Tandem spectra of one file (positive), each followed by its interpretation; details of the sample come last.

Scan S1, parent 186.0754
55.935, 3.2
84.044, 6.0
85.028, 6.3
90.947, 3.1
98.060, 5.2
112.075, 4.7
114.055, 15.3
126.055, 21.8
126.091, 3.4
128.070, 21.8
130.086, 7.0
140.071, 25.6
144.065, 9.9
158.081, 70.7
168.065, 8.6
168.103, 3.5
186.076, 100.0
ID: Composition C8H12NO4+; not identified further. Confidence 1.00. RT 272 s.
Peak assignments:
  84.044 C4H6NO+ (loss of C4H6O3)
  85.028 C4H5O2+ (loss of C4H7NO2)
  98.060 C5H8NO+ (loss of C3H4O3)
  112.075 C6H10NO+ (loss of C2H2O3)
  114.055 C5H8NO2+ (loss of C3H4O2)
  126.055 C6H8NO2+ (loss of C2H4O2)
  128.070 C6H10NO2+ (loss of C2H2O2)
  130.086 C6H12NO2+ (loss of C2O2)
  140.071 C7H10NO2+ (loss of CH2O2)
  144.065 C6H10NO3+ (loss of C2H2O)
  158.081 C7H12NO3+ (loss of CO)
  168.065 C8H10NO3+ (loss of H2O)
  186.076 C8H12NO4+ precursor

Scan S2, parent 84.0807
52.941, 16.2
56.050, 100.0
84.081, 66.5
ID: Composition C5H10N+; not identified further. Possibly formed in the source. Confidence 0.99. RT 272 s.
Peak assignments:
  56.050 C3H6N+ (loss of C2H4)
  84.081 C5H10N+ precursor

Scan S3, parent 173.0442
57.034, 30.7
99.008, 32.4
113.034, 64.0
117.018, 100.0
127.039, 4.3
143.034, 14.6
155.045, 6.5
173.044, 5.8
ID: Composition C7H9O5+; not identified further. Confidence 0.99. RT 272 s.
Peak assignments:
  57.034 C3H5O+ (loss of C4H4O4)
  99.008 C4H3O3+ (loss of C3H6O2)
  117.018 C4H5O4+ (loss of C3H4O)
  127.039 C6H7O3+ (loss of CH2O2)
  143.034 C6H7O4+ (loss of CH2O)
  173.044 C7H9O5+ precursor

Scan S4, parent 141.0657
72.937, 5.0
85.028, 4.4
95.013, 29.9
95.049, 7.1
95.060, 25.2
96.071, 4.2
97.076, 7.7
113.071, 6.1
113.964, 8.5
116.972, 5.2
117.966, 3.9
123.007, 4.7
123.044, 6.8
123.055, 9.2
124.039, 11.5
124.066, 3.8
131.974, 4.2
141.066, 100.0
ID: C6H9N2O2+; most likely C6H8N2O2 as [M+H]+. No structure assigned. Confidence 0.92. RT 272 s.
Peak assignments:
  85.028 C4H5O2+ (loss of C2H4N2)
  95.013 C5H3O2+ (loss of CH6N2)
  95.060 C5H7N2+ (loss of CH2O2)
  97.076 C5H9N2+ (loss of CO2)
  113.071 C5H9N2O+ (loss of CO)
  123.055 C6H7N2O+ (loss of H2O)
  124.039 C6H6NO2+ (loss of NH3)
  141.066 C6H9N2O2+ precursor

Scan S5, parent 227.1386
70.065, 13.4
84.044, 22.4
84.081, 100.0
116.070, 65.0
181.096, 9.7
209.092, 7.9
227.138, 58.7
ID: C11H19N2O3+; most likely C11H18N2O3 as [M+H]+. No structure assigned. Class: Carboxylic acids and derivatives. Confidence 0.98. RT 274 s.
Peak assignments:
  70.065 C4H8N+ (loss of C7H11NO3)
  84.044 C4H6NO+ (loss of C7H13NO2)
  84.081 C5H10N+ (loss of C6H9NO3)
  116.070 C5H10NO2+ (loss of C6H9NO)
  181.096 C9H13N2O2+ (loss of C2H6O)
  227.138 C11H19N2O3+ precursor
Structure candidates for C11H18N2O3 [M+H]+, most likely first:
  0.45 1-(piperidine-2-carbonyl)pyrrolidine-2-carboxylic acid, O=C(O)C1CCCN1C(=O)C1CCCCN1
  0.04 CC1CCNC1C(=O)N1CCCC1C(=O)O
  0.51 other

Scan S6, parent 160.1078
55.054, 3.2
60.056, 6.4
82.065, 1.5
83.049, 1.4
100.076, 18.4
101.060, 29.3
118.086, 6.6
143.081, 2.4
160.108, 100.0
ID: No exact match. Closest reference: 4-guanidinobutanoic acid, NC(N)=NCCCC(=O)O ([M+H]+ 146.0924), shifted by +14.0157 (+CH2). That gives C6H13N3O2 ([M+H]+). Suggests one more CH2 (methylated form or homolog). The link is tentative. RT 274 s.
Peak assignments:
  55.054 C4H7+ (loss of C2H7N3O2)
  82.065 C5H8N+ (loss of CH6N2O2)
  83.049 C5H7O+ (loss of CH7N3O)
  100.076 C5H10NO+ (loss of CH4N2O)
  101.060 C5H9O2+ (loss of CH5N3)
  118.086 C5H12NO2+ (loss of CH2N2)
  143.081 C6H11N2O2+ (loss of NH3)
  160.108 C6H14N3O2+ precursor

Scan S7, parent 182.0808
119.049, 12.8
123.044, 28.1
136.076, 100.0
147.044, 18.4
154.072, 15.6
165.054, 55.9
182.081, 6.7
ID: [M+H]+, C9H11NO3, NC(Cc1ccc(O)cc1)C(=O)O, Tyrosine [level 2]. Class: Organic acids and derivatives > Carboxylic acids and derivatives. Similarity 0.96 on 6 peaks. RT 275 s.
Peak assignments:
  119.049 C8H7O+ (loss of CH5NO2)
  123.044 C7H7O2+ (loss of C2H5NO)
  136.076 C8H10NO+ (loss of CH2O2)
  147.044 C9H7O2+ (loss of H2O + NH3)
  165.054 C9H9O3+ (loss of NH3)
  182.081 C9H12NO3+ precursor

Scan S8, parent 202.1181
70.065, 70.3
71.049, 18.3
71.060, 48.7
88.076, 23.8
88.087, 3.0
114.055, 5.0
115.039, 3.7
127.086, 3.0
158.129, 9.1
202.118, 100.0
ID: [M+H]+ of C8H15N3O3. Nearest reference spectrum 2-Oxo-5-(3,3-dimethylguanidine-1-yl)pentanoic acid, CN(C)C(=N)NCCCC(=O)C(=O)O; the fit is partial, so an isomer is as likely. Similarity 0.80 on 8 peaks. RT 276 s.
Peak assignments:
  70.065 C4H8N+ (loss of C4H8N2O3)
  71.060 C3H7N2+ (loss of C5H9NO3)
  88.087 C3H10N3+ (loss of C5H6O3)
  114.055 C5H8NO2+ (loss of C3H8N2O)
  115.039 C5H7O3+ (loss of C3H9N3)
  158.129 C7H16N3O+ (loss of CO2)
  202.118 C8H16N3O3+ precursor

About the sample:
Species: Homo sapiens
Treatment: smokers
Method: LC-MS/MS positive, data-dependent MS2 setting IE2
Material: urine
Data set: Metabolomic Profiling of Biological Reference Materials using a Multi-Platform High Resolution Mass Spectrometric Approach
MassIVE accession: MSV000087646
